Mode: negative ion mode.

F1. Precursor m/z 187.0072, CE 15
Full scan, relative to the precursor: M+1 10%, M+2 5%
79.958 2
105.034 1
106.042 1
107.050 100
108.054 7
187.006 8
Ion formula C7H7O4S-; adduct and structure open. (p = 1.00). Elutes at 2.8 min.
Assigned peaks: 187.006 C7H7O4S- precursor; 107.050 C7H7O- (SO3 lost)

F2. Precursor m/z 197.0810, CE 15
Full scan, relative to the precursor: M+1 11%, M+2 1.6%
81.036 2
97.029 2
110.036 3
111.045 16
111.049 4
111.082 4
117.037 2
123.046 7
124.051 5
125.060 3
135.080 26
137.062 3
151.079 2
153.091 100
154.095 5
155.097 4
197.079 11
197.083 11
C10H13O4-; most likely C10H14O4 as [M-H]-. No structure assigned. (p = 0.96). Elutes at 3.6 min.
Assigned peaks: 197.083 C10H13O4- precursor; 153.091 C9H13O2- (CO2 lost); 135.080 C9H11O- (CH2O3 lost); 123.046 C7H7O2- (C3H6O2 lost); 111.082 C7H11O- (C3H2O3 lost); 111.045 C6H7O2- (C4H6O2 lost)
Chance of each structure for C10H14O4 [M-H]-: 0.12 O=C(O)CCCC1C(=O)CCCC1=O (in silico); 0.06 4-(2,5-dimethyl-4-oxofuran-3-yl)butanoic acid, CC1=C(CCCC(=O)O)C(=O)C(C)O1; 0.82 something else

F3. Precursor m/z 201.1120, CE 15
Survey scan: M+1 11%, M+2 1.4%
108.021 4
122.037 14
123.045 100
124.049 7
Ion formula C10H17O4-; adduct and structure open. (p = 0.97). Elutes at 2.7 min.
Assigned peaks: 123.045 C7H7O2- (C3H10O2 lost)

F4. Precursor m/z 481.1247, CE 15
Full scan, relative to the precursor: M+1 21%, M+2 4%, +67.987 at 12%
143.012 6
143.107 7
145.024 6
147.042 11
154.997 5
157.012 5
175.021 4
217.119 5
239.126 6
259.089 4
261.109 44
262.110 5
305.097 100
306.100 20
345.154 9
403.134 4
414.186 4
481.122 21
No annotation. Elutes at 3.9 min.

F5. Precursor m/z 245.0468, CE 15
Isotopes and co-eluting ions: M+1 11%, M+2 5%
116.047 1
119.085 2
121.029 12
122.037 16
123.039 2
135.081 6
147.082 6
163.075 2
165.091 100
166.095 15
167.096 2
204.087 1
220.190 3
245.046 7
C10H13O5S-; most likely C10H14O5S as [M-H]-. No structure assigned. Class: Organic sulfuric acids and derivatives. (p = 1.00). Elutes at 3.4 min.
Assigned peaks: 165.091 C10H13O2- (SO3 lost); 147.082 C10H11O- (H2O4S lost); 135.081 C9H11O- (CH2O4S lost); 121.029 C7H5O2- (C3H8O3S lost)
Chance of each structure for C10H14O5S [M-H]-: 0.14 CC(C)c1ccc(CO)cc1OS(=O)(=O)O (in silico); 0.86 something else

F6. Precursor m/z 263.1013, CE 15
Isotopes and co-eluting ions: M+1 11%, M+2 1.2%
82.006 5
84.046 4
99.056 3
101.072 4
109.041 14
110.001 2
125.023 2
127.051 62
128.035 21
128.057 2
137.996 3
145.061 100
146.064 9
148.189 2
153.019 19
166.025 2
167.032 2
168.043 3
Putatively Phenylacetylglutamine (C13H16N2O4, [M-H]-): C(CC(NC(=O)Cc1ccccc1)C(=O)O)C(N)=O. Belongs to Organic acids and derivatives / Carboxylic acids and derivatives. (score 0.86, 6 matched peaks). Elutes at 2.4 min.
Assigned peaks: 145.061 C5H9N2O3- (piece *NC(CCC(N)=O)C(=O)O); 128.035 C5H6NO3- (piece *C(CCC(N)=O)C(=O)O); 127.051 C5H7N2O2- (C8H8O2 lost); 109.041 C5H5N2O- (C8H10O3 lost); 101.072 C4H9N2O- (C9H6O3 lost); 84.046 C4H6NO- (C9H9NO3 lost)

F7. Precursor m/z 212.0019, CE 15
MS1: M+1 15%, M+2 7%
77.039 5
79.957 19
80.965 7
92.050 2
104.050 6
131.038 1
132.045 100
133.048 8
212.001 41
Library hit: Indoxyl sulfate; C8H7NO4S; [M-H]-; O=S(=O)(O)Oc1c[nH]c2ccccc12. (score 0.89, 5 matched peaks). Elutes at 2.3 min.
Assigned peaks: 212.001 C8H6NO4S- precursor; 132.045 C8H6NO- (piece *Oc1c[nH]c2ccccc12); 104.050 C7H6N- (CO4S lost); 80.965 HO3S- (C8H5NO lost); 77.039 C6H5- (C2HNO4S lost)

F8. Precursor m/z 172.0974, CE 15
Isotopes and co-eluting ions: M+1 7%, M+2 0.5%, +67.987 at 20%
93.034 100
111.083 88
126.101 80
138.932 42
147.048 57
Ion formula C8H14NO3-; adduct and structure open. (p = 0.95). Elutes at 3.3 min.
Assigned peaks: 111.083 C7H11O- (CH3NO2 lost); 93.034 C6H5O- (C2H9NO2 lost)

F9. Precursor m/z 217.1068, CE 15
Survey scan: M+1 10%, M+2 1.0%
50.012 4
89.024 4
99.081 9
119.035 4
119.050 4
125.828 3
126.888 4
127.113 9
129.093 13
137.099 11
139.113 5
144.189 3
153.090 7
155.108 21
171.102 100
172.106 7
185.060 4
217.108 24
Ion formula C10H17O5-; adduct and structure open. (p = 1.00). Elutes at 3.2 min.
Assigned peaks: 217.108 C10H17O5- precursor; 171.102 C9H15O3- (CH2O2 lost); 155.108 C9H15O2- (CH2O3 lost); 139.113 C9H15O- (CH2O4 lost); 137.099 C9H13O- (CH4O4 lost); 129.093 C7H13O2- (C3H4O3 lost); 127.113 C8H15O- (C2H2O4 lost); 99.081 C6H11O- (C4H6O4 lost)

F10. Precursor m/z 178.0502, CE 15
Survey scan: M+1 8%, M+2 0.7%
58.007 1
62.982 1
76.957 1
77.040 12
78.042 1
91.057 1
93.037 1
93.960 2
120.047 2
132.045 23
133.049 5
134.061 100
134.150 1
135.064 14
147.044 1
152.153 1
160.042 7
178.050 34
Ion formula C9H8NO3-; adduct and structure open. (p = 1.00). Elutes at 2.4 min.
Assigned peaks: 178.050 C9H8NO3- precursor; 134.061 C8H8NO- (CO2 lost); 132.045 C8H6NO- (CH2O2 lost); 77.040 C6H5- (C3H3NO3 lost)

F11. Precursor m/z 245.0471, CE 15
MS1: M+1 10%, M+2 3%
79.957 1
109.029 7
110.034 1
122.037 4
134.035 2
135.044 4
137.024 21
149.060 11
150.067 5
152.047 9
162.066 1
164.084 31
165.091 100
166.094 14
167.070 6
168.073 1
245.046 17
C10H13O5S-; most likely C10H14O5S as [M-H]-. No structure assigned. Class: Organic sulfuric acids and derivatives. (p = 0.98). Elutes at 2.7 min.
Assigned peaks: 245.046 C10H13O5S- precursor; 165.091 C10H13O2- (SO3 lost); 149.060 C9H9O2- (CH4O3S lost); 137.024 C7H5O3- (C3H8O2S lost); 109.029 C6H5O2- (C4H8O3S lost)

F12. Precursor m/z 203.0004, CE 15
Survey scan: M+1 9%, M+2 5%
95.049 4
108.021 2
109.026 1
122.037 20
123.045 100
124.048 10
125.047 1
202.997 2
C7H7O5S-; most likely C7H8O5S as [M-H]-. No structure assigned. (p = 0.96). Elutes at 3.0 min.
Assigned peaks: 123.045 C7H7O2- (SO3 lost)
Chance of each structure for C7H8O5S [M-H]-: 0.26 2-Methoxyphenol sulfate, COc1ccccc1OS(=O)(=O)O; 0.07 3-Methoxyphenol sulfate, COc1cccc(OS(=O)(=O)O)c1; 0.67 something else

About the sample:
MS platform: Waters SYNAPT G2-S
